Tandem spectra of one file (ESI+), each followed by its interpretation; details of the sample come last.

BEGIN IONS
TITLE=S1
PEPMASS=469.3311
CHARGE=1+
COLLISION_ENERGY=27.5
55.0550 41 C4H7+
67.0549 33 C5H7+
69.0706 33 C5H9+
81.0704 47 C6H9+
93.0701 56 C7H9+
95.0857 67 C7H11+
105.0700 46 C8H9+
107.0857 94 C8H11+
109.1014 67 C8H13+
119.0856 75 C9H11+
121.1012 81 C9H13+
133.1010 68 C10H13+
135.1165 60 C10H15+
145.1011 67 C11H13+
157.1010 49 C12H13+
159.1167 40 C12H15+
171.1163 47 C13H15+
175.1481 42 C13H19+
183.1170 43 C14H15+
187.1478 46 C14H19+
197.1321 75 C15H17+
319.2415 41 C24H31+
365.2460 69
405.3148 100 C29H41O+
423.3246 39 C29H43O2+
433.3087 33
451.3198 70 C30H43O3+
469.3324 50 C30H45O4+ (precursor)
END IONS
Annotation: The ion is C30H45O4+. Likely class: Prenol lipids. Confidence 1.00.

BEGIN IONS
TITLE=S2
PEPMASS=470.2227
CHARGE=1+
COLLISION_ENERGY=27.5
55.0550 9 C4H7+
67.0549 8 C5H7+
69.0341 5 C4H5O+
69.0705 23 C5H9+
81.0704 24 C6H9+
83.0496 18 C5H7O+
83.0860 21 C6H11+
85.0289 8 C4H5O2+
87.0443 3
95.0858 80 C7H11+
97.0286 4
97.0650 18 C6H9O+
99.0807 19 C6H11O+
111.0806 9 C7H11O+
113.0963 5 C7H13O+
115.0755 27 C6H11O2+
123.0804 37 C8H11O+
129.0908 23 C7H13O2+
141.0908 85 C8H13O2+
159.1013 100 C8H15O3+
321.1532 5
END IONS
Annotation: Ion C19H36NO12+, likely [M+NH4]+ of C19H32O12; structure open. Confidence 0.98.
Chance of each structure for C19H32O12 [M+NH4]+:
  CC(OC1OC(COC2OCC(O)(CO)C2O)C(O)C(O)C1O)C1CC(=O)OC1(C)C: 13%
  not listed: 87%

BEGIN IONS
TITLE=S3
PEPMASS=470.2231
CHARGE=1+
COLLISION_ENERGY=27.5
59.0500 4 C3H7O+
67.0550 6 C5H7+
69.0342 5 C4H5O+
69.0706 23 C5H9+
81.0704 10 C6H9+
85.0290 9 C4H5O2+
95.0859 66 C7H11+
97.0288 4 C5H5O2+
97.0651 24 C6H9O+
99.0808 18 C6H11O+
113.0964 17 C7H13O+
115.0755 58 C6H11O2+
123.0805 51 C8H11O+
141.0909 93 C8H13O2+
159.1015 100 C8H15O3+
321.1535 7
END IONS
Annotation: Ion C19H36NO12+, likely [M+NH4]+ of C19H32O12; structure open. Confidence 0.99.
Chance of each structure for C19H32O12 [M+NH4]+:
  CC(OC1OC(COC2OCC(O)(CO)C2O)C(O)C(O)C1O)C1CC(=O)OC1(C)C: 13%
  not listed: 87%

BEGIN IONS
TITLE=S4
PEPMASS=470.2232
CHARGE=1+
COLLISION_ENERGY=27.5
55.0550 3
57.0343 7 C3H5O+
59.0499 5 C3H7O+
67.0549 7 C5H7+
69.0342 18 C4H5O+
69.0706 14 C5H9+
81.0705 3
85.0289 16 C4H5O2+
87.0445 9 C4H7O2+
93.0701 3
95.0859 64 C7H11+
97.0287 16 C5H5O2+
113.0963 5 C7H13O+
115.0392 10 C5H7O3+
123.0805 57 C8H11O+
133.0494 5 C5H9O4+
141.0909 100 C8H13O2+
159.1014 66 C8H15O3+
321.1549 3
END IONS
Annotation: Ion C19H36NO12+, likely [M+NH4]+ of C19H32O12; structure open. Confidence 0.98.
Chance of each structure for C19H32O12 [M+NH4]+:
  CC(OC1OC(COC2OCC(O)(CO)C2O)C(O)C(O)C1O)C1CC(=O)OC1(C)C: 13%
  not listed: 87%

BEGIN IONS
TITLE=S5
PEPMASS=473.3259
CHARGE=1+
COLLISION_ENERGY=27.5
55.0552 27 C4H7+
67.0549 32 C5H7+
69.0705 35 C5H9+
79.0547 31 C6H7+
81.0704 70 C6H9+
91.0545 31 C7H7+
93.0702 69 C7H9+
95.0858 81 C7H11+
105.0702 63 C8H9+
107.0857 95 C8H11+
109.1015 57 C8H13+
119.0855 100 C9H11+
121.1012 63 C9H13+
131.0852 27 C10H11+
133.1010 61 C10H13+
135.1165 54 C10H15+
145.1008 51 C11H13+
147.1167 40 C11H15+
149.1327 23 C11H17+
159.1168 35 C12H15+
161.1328 29 C12H17+
163.1482 24 C12H19+
173.1323 33 C13H17+
175.1478 33 C13H19+
187.1479 30 C14H19+
189.1637 38 C14H21+
201.1630 25 C15H21+
455.3053 25
END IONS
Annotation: The ion is C29H45O5+. Confidence 1.00.

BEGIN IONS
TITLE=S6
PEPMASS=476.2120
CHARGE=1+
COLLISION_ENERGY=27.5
59.0499 26 C3H7O+
69.0341 22 C4H5O+
79.0547 7 C6H7+
81.0340 17 C5H5O+
85.0289 23 C4H5O2+
87.0445 17 C4H7O2+
97.0287 29 C5H5O2+
103.0544 6 C8H7+
105.0701 67 C8H9+
108.0446 7
109.0285 8 C6H5O2+
115.0545 13 C9H7+
117.0335 11 C8H5O+
121.1014 5 C9H13+
127.0388 15 C6H7O3+
133.0646 69 C9H9O+
143.0592 6
145.0282 36 C9H5O2+
145.0485 7
146.0313 13
149.0597 6 C9H9O2+
161.0594 100 C10H9O2+
165.0907 8 C10H13O2+
177.0542 41 C10H9O3+
178.0577 18
181.1215 6 C11H17O2+
193.0857 53 C11H13O3+
221.0802 13 C12H13O4+
END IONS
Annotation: Ion C21H34NO11+, likely [M+NH4]+ of C21H30O11; structure open. Likely class: Organooxygen compounds. Confidence 1.00.

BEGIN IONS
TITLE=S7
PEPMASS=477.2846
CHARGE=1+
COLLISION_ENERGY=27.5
69.0342 36 C4H5O+
71.0499 14 C4H7O+
79.0548 19 C6H7+
81.0341 17 C5H5O+
85.0289 87 C4H5O2+
85.0653 31 C5H9O+
91.0546 21 C7H7+
93.0703 26 C7H9+
95.0858 16 C7H11+
97.0288 33 C5H5O2+
105.0701 44 C8H9+
107.0857 62 C8H11+
119.0856 24 C9H11+
127.0389 14 C6H7O3+
131.0857 33 C10H11+
133.1011 19 C10H13+
143.0856 20 C11H11+
145.1011 55 C11H13+
147.1166 26 C11H15+
157.1011 25 C12H13+
159.1168 29 C12H15+
171.1167 15 C13H15+
189.1272 18 C13H17O+
203.1429 30 C14H19O+
279.2095 17
297.2208 100 C21H29O+
315.2316 32 C21H31O2+
477.2841 53 C27H41O7+ (precursor)
END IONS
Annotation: The ion is C27H41O7+. Likely class: Steroids and steroid derivatives. Confidence 1.00.

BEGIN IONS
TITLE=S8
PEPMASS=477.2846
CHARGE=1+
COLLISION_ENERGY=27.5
67.0549 17 C5H7+
69.0341 21 C4H5O+
79.0547 15 C6H7+
81.0704 24 C6H9+
85.0289 47 C4H5O2+
91.0545 15 C7H7+
93.0702 29 C7H9+
95.0859 37 C7H11+
97.0285 15 C5H5O2+
97.0651 36 C6H9O+
105.0702 30 C8H9+
107.0858 22 C8H11+
109.0650 46 C7H9O+
109.1014 14 C8H13+
119.0857 25 C9H11+
121.1010 28 C9H13+
123.0804 41 C8H11O+
131.0854 26 C10H11+
133.1009 24 C10H13+
143.0853 17 C11H11+
145.1010 25 C11H13+
147.1169 18 C11H15+
159.1166 21 C12H15+
171.1164 17 C13H15+
173.1323 32 C13H17+
279.2102 23 C21H27+
297.2206 100 C21H29O+
315.2313 61 C21H31O2+
END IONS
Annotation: The ion is C27H41O7+. Confidence 0.99.

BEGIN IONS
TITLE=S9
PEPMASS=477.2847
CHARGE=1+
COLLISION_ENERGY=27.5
55.0550 82 C4H7+
57.0343 34 C3H5O+
67.0549 69 C5H7+
69.0705 28 C5H9+
79.0547 70 C6H7+
81.0340 100 C5H5O+
81.0704 79 C6H9+
83.0860 43 C6H11+
91.0546 61 C7H7+
93.0702 69 C7H9+
95.0495 56 C6H7O+
95.0859 46 C7H11+
97.1015 42 C7H13+
105.0701 61 C8H9+
107.0493 39 C7H7O+
107.0857 32 C8H11+
109.1013 27 C8H13+
119.0857 43 C9H11+
121.0647 38 C8H9O+
125.0960 28 C8H13O+
129.0697 34 C10H9+
131.0856 45 C10H11+
145.0648 30 C10H9O+
145.1010 27 C11H13+
267.1587 64 C15H23O4+
433.2570 51
459.2729 82 C27H39O6+
477.2858 33 C27H41O7+ (precursor)
END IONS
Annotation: The ion is C27H41O7+. Confidence 0.97.

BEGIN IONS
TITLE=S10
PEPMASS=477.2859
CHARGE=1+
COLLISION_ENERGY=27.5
61.0292 14 C2H5O2+
67.0549 15 C5H7+
69.0342 36 C4H5O+
79.0547 19 C6H7+
81.0340 16 C5H5O+
81.0704 19 C6H9+
85.0289 70 C4H5O2+
91.0547 26 C7H7+
93.0703 24 C7H9+
95.0860 13 C7H11+
97.0287 31 C5H5O2+
105.0701 40 C8H9+
107.0859 32 C8H11+
109.1015 25 C8H13+
119.0856 27 C9H11+
121.1012 14 C9H13+
131.0854 12 C10H11+
133.1012 26 C10H13+
135.0802 17 C9H11O+
145.1010 17 C11H13+
147.1166 28 C11H15+
159.1166 14 C12H15+
161.1323 21 C12H17+
171.1167 15 C13H15+
279.2103 13 C21H27+
297.2211 35 C21H29O+
315.2316 12 C21H31O2+
477.2823 100 C27H41O7+ (precursor)
END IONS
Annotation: The ion is C27H41O7+. Confidence 0.99.

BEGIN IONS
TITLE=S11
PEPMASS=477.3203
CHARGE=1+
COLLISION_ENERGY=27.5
59.0498 9 C3H7O+
67.0548 7 C5H7+
71.0497 7 C4H7O+
81.0703 9 C6H9+
85.0288 29 C4H5O2+
85.0652 20 C5H9O+
87.0444 100 C4H7O2+
91.0546 9 C7H7+
93.0701 12 C7H9+
95.0858 10 C7H11+
105.0701 12 C8H9+
107.0857 14 C8H11+
109.1013 8 C8H13+
119.0855 12 C9H11+
121.1011 15 C9H13+
131.0853 14 C10H11+
133.1010 26 C10H13+
135.1167 9 C10H15+
145.1008 26 C11H13+
147.1169 9 C11H15+
151.1116 14 C10H15O+
159.1167 17 C12H15+
161.1319 9 C12H17+
163.1112 17 C11H15O+
185.1315 7
281.2254 30
299.2360 41
317.2474 10 C21H33O2+
END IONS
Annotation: The ion is C28H45O6+. Confidence 1.00.

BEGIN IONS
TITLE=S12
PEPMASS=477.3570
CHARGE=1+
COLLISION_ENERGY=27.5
55.0550 46 C4H7+
57.0706 16 C4H9+
67.0549 32 C5H7+
69.0705 61 C5H9+
79.0549 27 C6H7+
81.0704 100 C6H9+
83.0861 35 C6H11+
93.0704 30 C7H9+
95.0858 72 C7H11+
97.1013 16 C7H13+
99.0441 17 C5H7O2+
105.0700 23 C8H9+
107.0859 32 C8H11+
109.0648 20 C7H9O+
109.1012 42 C8H13+
119.0854 23 C9H11+
121.1011 33 C9H13+
123.1168 24 C9H15+
125.0599 14 C7H9O2+
127.0387 35 C6H7O3+
135.1169 18 C10H15+
137.0595 83 C8H9O2+
145.1007 15 C11H13+
159.1168 17 C12H15+
177.0908 13 C11H13O2+
183.0651 22 C9H11O4+
203.1061 28 C13H15O2+
459.3476 26 C29H47O4+
END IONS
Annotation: The ion is C29H49O5+. Confidence 0.97.

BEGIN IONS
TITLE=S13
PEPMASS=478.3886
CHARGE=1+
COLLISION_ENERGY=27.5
55.0549 36 C4H7+
57.0707 66 C4H9+
67.0547 11 C5H7+
69.0705 58 C5H9+
71.0862 44 C5H11+
81.0703 57 C6H9+
83.0860 39 C6H11+
85.1015 11 C6H13+
92.0916 14
93.0702 11 C7H9+
95.0861 56 C7H11+
97.1014 25 C7H13+
107.0855 10 C8H11+
109.1012 31 C8H13+
121.1014 11 C9H13+
127.0393 11 C6H7O3+
137.0596 100 C8H9O2+
145.1011 14 C11H13+
151.0751 14 C9H11O2+
159.1165 42 C12H15+
173.0960 57 C12H13O+
187.1111 45 C13H15O+
205.1220 26 C13H17O2+
383.3282 52
397.3445 14
401.3408 34 C27H45O2+
443.3514 73 C29H47O3+
461.3638 68 C29H49O4+
END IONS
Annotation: Ion C29H52NO4+, likely [M+NH4]+ of C29H48O4; structure open. Confidence 0.92.

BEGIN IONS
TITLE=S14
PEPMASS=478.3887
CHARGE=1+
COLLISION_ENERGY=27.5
55.0550 40 C4H7+
69.0705 70 C5H9+
79.0548 14 C6H7+
81.0703 74 C6H9+
83.0861 27 C6H11+
93.0703 51 C7H9+
95.0860 100 C7H11+
105.0701 30 C8H9+
107.0859 82 C8H11+
109.1013 52 C8H13+
119.0855 42 C9H11+
121.1012 54 C9H13+
133.1011 33 C10H13+
135.1166 27 C10H15+
145.1010 27 C11H13+
147.1169 14 C11H15+
161.1318 14 C12H17+
163.1476 14 C12H19+
175.1479 15 C13H19+
187.1478 33 C14H19+
191.1431 14 C13H19O+
205.1590 34 C14H21O+
213.1631 15 C16H21+
219.1741 24 C15H23O+
255.1948 29 C15H27O3+
407.3281 15
425.3382 77
443.3506 68
END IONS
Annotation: Ion C29H52NO4+, likely [M+NH4]+ of C29H48O4; structure open. Confidence 0.93.

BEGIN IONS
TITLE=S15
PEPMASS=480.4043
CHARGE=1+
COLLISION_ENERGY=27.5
55.0551 13 C4H7+
57.0707 9 C4H9+
69.0705 38 C5H9+
71.0497 14 C4H7O+
71.0860 11 C5H11+
81.0704 13 C6H9+
83.0860 25 C6H11+
92.0871 7
95.0861 24 C7H11+
97.1016 13 C7H13+
99.0447 10 C5H7O2+
109.1020 10 C8H13+
111.1171 9 C8H15+
125.0598 100 C7H9O2+
127.0391 34 C6H7O3+
137.0595 39 C8H9O2+
167.0706 9 C9H11O3+
176.8652 7
275.0640 7
337.3457 10 C23H45O+
403.3559 24
463.3743 10
END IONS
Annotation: Ion C29H54NO4+, likely [M+NH4]+ of C29H50O4; structure open. Confidence 0.91.
Chance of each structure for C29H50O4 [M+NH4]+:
  Alpha-Tocospiro A, CC(=O)C1(O)C(C)=C(C)C(=O)C12CCC(C)(CCCC(C)CCCC(C)CCCC(C)C)O2: 28%
  CC(=O)C12OC(C)(CCCC(C)CCCC(C)CCCC(C)C)CCC1(O)C(=O)C(C)=C2C: 5%
  not listed: 67%

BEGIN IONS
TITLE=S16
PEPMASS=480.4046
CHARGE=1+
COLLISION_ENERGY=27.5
55.0550 16 C4H7+
67.0551 19 C5H7+
69.0705 31 C5H9+
81.0704 37 C6H9+
83.0860 19 C6H11+
93.0702 27 C7H9+
95.0858 48 C7H11+
97.1016 18 C7H13+
105.0701 19 C8H9+
107.0857 42 C8H11+
109.1015 29 C8H13+
113.0597 15 C6H9O2+
119.0856 34 C9H11+
121.1011 40 C9H13+
123.1167 12 C9H15+
133.1011 22 C10H13+
135.1169 24 C10H15+
145.1011 22 C11H13+
147.1163 14 C11H15+
159.1168 26 C12H15+
173.1321 14 C13H17+
187.1478 21 C14H19+
201.1636 30 C15H21+
203.1792 15 C15H23+
229.1940 16
339.2884 12
427.3567 100 C29H47O2+
445.3665 65 C29H49O3+
END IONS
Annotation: The ion is C29H54NO4+. Confidence 0.91.

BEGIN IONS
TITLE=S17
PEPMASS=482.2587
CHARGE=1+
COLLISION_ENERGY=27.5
55.0550 7 C4H7+
57.0343 29 C3H5O+
59.0499 8 C3H7O+
67.0549 13 C5H7+
69.0341 100 C4H5O+
69.0705 14 C5H9+
79.0546 16 C6H7+
81.0339 9 C5H5O+
81.0703 30 C6H9+
85.0288 78 C4H5O2+
87.0444 54 C4H7O2+
91.0545 13 C7H7+
93.0702 61 C7H9+
95.0858 26 C7H11+
97.0287 71 C5H5O2+
97.0650 56 C6H9O+
105.0702 10 C8H9+
107.0857 71 C8H11+
109.1014 13 C8H13+
115.0391 57 C5H7O3+
119.0857 7 C9H11+
127.0391 9 C6H7O3+
133.0493 52 C5H9O4+
135.0804 19 C9H11O+
135.1166 62 C10H15+
145.0490 8 C6H9O4+
153.1271 40 C10H17O+
171.1379 11 C10H19O2+
END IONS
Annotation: Ion C21H40NO11+, likely [M+NH4]+ of C21H36O11; structure open. Confidence 0.99.

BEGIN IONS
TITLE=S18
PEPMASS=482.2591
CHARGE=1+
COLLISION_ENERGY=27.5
55.0551 7 C4H7+
57.0343 21 C3H5O+
59.0499 5 C3H7O+
67.0549 8 C5H7+
69.0342 59 C4H5O+
69.0706 6 C5H9+
79.0548 14 C6H7+
81.0704 12 C6H9+
85.0289 46 C4H5O2+
87.0445 36 C4H7O2+
91.0546 19 C7H7+
93.0702 86 C7H9+
95.0495 7 C6H7O+
95.0859 17 C7H11+
97.0287 42 C5H5O2+
97.0652 7 C6H9O+
105.0704 9 C8H9+
107.0858 100 C8H11+
109.1015 8 C8H13+
115.0391 42 C5H7O3+
121.1012 5 C9H13+
127.0390 7 C6H7O3+
133.0494 36 C5H9O4+
135.1167 52 C10H15+
145.0495 7 C6H9O4+
153.1272 10 C10H17O+
267.1593 5
295.1012 5
END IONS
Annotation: Ion C21H40NO11+, likely [M+NH4]+ of C21H36O11; structure open. Likely class: Prenol lipids. Confidence 0.97.

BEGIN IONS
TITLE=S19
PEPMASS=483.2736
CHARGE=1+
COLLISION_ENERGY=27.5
56.9655 5
57.0343 15 C3H5O+
57.0705 7 C4H9+
65.0392 5 C5H5+
67.0549 71 C5H7+
69.0341 69 C4H5O+
71.0498 29 C4H7O+
81.0705 5 C6H9+
83.0498 12 C5H7O+
85.0653 10 C5H9O+
91.0546 6 C7H7+
93.0703 8 C7H9+
95.0495 74 C6H7O+
95.0859 5 C7H11+
105.0702 6 C8H9+
107.0859 6 C8H11+
113.0599 100 C6H9O2+
119.0857 7 C9H11+
131.0853 5 C10H11+
161.0125 5
175.0745 8 C11H11O2+
193.0497 4 C10H9O4+
371.2215 14 C23H31O4+
END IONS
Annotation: The ion is C29H39O6+. Confidence 0.99.

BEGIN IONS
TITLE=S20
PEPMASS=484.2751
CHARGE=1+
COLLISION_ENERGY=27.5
55.0550 17 C4H7+
57.0343 19 C3H5O+
57.0707 13 C4H9+
59.0499 8 C3H7O+
67.0549 11 C5H7+
69.0341 58 C4H5O+
69.0706 9 C5H9+
71.0498 15 C4H7O+
73.0654 12 C4H9O+
81.0339 4
81.0704 65 C6H9+
83.0860 27 C6H11+
85.0289 37 C4H5O2+
85.0652 6 C5H9O+
87.0445 29 C4H7O2+
95.0858 63 C7H11+
97.0287 35 C5H5O2+
97.1014 19 C7H13+
99.0442 4 C5H7O2+
109.0288 5 C6H5O2+
115.0391 32 C5H7O3+
127.0389 5 C6H7O3+
133.0494 22 C5H9O4+
137.1323 63 C10H17+
141.0542 4 C7H9O3+
150.0760 6 C5H12NO4+
155.1428 50 C10H19O+
173.1534 100 C10H21O2+
END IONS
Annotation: Best formula C21H38O11 as [M+NH4]+; not identified further.

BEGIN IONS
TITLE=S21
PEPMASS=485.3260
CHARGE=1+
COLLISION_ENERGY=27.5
67.0549 100 C5H7+
69.0341 47 C4H5O+
81.0705 52 C6H9+
93.0702 43 C7H9+
95.0496 61 C6H7O+
95.0858 85 C7H11+
105.0701 52 C8H9+
107.0856 69 C8H11+
109.1014 42 C8H13+
113.0598 71 C6H9O2+
119.0854 90 C9H11+
121.1012 62 C9H13+
131.0853 42 C10H11+
133.1010 53 C10H13+
135.1168 35 C10H15+
143.0857 52 C11H11+
145.1012 57 C11H13+
147.1171 34 C11H15+
157.1006 34 C12H13+
159.1164 45 C12H15+
161.1324 28 C12H17+
165.1276 50 C11H17O+
169.1010 31 C13H13+
239.1791 35 C18H23+
409.3086 65
455.3147 61 C29H43O4+
467.3124 37
485.3290 99 C30H45O5+ (precursor)
END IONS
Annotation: The ion is C30H45O5+. Confidence 0.99.

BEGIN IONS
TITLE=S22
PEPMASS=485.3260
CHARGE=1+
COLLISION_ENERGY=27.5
69.0703 17 C5H9+
81.0703 5 C6H9+
88.0763 3
92.0886 10
93.0700 4
107.0855 4 C8H11+
109.1016 4 C8H13+
121.0645 8 C8H9O+
123.1168 19 C9H15+
135.0434 4
135.0806 13 C9H11O+
135.1168 5 C10H15+
147.0807 4
151.0389 5 C8H7O3+
161.0598 14 C10H9O2+
163.0386 31 C9H7O3+
175.0753 20 C11H11O2+
177.0535 3
181.0488 20 C9H9O4+
191.0701 4
203.0702 100 C12H11O3+
219.1013 59 C13H15O3+
221.0803 50 C12H13O4+
275.1631 9
277.1427 24 C16H21O4+
285.1483 10 C18H21O3+
341.2097 21
343.1896 39 C21H27O4+
END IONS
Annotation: The ion is C30H45O5+. Confidence 1.00.

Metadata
Species named by the depositors: Crataegus pinnatifida
Acquired on: Q Exactive
Project: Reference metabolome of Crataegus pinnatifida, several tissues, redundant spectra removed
